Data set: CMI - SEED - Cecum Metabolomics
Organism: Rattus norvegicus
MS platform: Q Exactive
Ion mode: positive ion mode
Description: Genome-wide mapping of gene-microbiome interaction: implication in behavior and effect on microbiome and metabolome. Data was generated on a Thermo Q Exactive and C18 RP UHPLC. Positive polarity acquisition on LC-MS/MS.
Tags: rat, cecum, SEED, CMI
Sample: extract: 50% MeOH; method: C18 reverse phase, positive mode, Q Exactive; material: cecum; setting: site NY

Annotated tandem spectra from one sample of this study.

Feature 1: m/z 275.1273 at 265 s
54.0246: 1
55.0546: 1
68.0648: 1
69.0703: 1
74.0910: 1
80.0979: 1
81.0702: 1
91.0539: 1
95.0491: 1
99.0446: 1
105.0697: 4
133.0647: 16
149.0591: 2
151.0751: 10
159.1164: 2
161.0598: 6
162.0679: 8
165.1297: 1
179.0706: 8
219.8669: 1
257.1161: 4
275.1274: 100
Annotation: The ion is C16H19O4+. (p = 0.99).
Fragment ions: m/z 275.1274 precursor; m/z 257.1161 C16H17O3+; m/z 179.0706 C10H11O3+; m/z 162.0679 C10H10O2+•; m/z 161.0598 C10H9O2+; m/z 159.1164 C12H15+; m/z 151.0751 C9H11O2+; m/z 149.0591 C9H9O2+; m/z 133.0647 C9H9O+; m/z 105.0697 C8H9+; m/z 99.0446 C5H7O2+; m/z 95.0491 C6H7O+; m/z 91.0539 C7H7+; m/z 81.0702 C6H9+; m/z 69.0703 C5H9+; m/z 55.0546 C4H7+

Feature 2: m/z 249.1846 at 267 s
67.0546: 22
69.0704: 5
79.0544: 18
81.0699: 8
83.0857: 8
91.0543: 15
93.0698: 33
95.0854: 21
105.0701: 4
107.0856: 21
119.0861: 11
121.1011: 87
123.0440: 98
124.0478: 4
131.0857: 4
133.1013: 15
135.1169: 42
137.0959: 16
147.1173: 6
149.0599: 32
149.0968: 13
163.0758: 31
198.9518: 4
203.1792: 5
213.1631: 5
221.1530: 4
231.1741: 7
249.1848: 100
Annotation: The ion is C16H25O2+. (p = 1.00).
Fragment ions: m/z 249.1848 precursor; m/z 231.1741 C16H23O+; m/z 221.1530 C14H21O2+; m/z 213.1631 C16H21+; m/z 203.1792 C15H23+; m/z 163.0758 C10H11O2+; m/z 149.0968 C10H13O+; m/z 149.0599 C9H9O2+; m/z 147.1173 C11H15+; m/z 137.0959 C9H13O+; m/z 135.1169 C10H15+; m/z 133.1013 C10H13+; m/z 131.0857 C10H11+; m/z 123.0440 C7H7O2+; m/z 121.1011 C9H13+; m/z 119.0861 C9H11+; m/z 107.0856 C8H11+; m/z 105.0701 C8H9+; m/z 95.0854 C7H11+; m/z 93.0698 C7H9+; m/z 91.0543 C7H7+; m/z 83.0857 C6H11+; m/z 81.0699 C6H9+; m/z 79.0544 C6H7+; m/z 69.0704 C5H9+; m/z 67.0546 C5H7+

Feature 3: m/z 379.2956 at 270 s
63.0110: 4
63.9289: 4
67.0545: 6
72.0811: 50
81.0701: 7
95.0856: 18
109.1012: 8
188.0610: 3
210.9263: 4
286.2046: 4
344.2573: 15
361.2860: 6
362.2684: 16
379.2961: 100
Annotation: The ion is C22H39N2O3+. (p = 0.99).
Fragment ions: m/z 379.2961 precursor; m/z 362.2684 C22H36NO3+; m/z 361.2860 C22H37N2O2+; m/z 344.2573 C22H34NO2+; m/z 109.1012 C8H13+; m/z 95.0856 C7H11+; m/z 81.0701 C6H9+; m/z 72.0811 C4H10N+; m/z 67.0545 C5H7+

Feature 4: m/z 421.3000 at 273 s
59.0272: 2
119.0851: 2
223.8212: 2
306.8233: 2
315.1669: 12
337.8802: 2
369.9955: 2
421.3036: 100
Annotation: Unassigned.

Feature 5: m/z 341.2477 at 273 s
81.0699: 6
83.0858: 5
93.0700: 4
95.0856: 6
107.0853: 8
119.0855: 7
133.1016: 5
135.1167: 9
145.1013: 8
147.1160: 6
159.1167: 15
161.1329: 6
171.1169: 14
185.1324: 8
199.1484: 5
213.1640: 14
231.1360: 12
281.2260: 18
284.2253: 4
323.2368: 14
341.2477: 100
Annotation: The ion is C23H33O2+. (p = 1.00).
Fragment ions: m/z 341.2477 precursor; m/z 323.2368 C23H31O+; m/z 281.2260 C21H29+; m/z 213.1640 C16H21+; m/z 199.1484 C15H19+; m/z 185.1324 C14H17+; m/z 171.1169 C13H15+; m/z 161.1329 C12H17+; m/z 159.1167 C12H15+; m/z 147.1160 C11H15+; m/z 145.1013 C11H13+; m/z 135.1167 C10H15+; m/z 133.1016 C10H13+; m/z 119.0855 C9H11+; m/z 107.0853 C8H11+; m/z 95.0856 C7H11+; m/z 93.0700 C7H9+; m/z 83.0858 C6H11+; m/z 81.0699 C6H9+
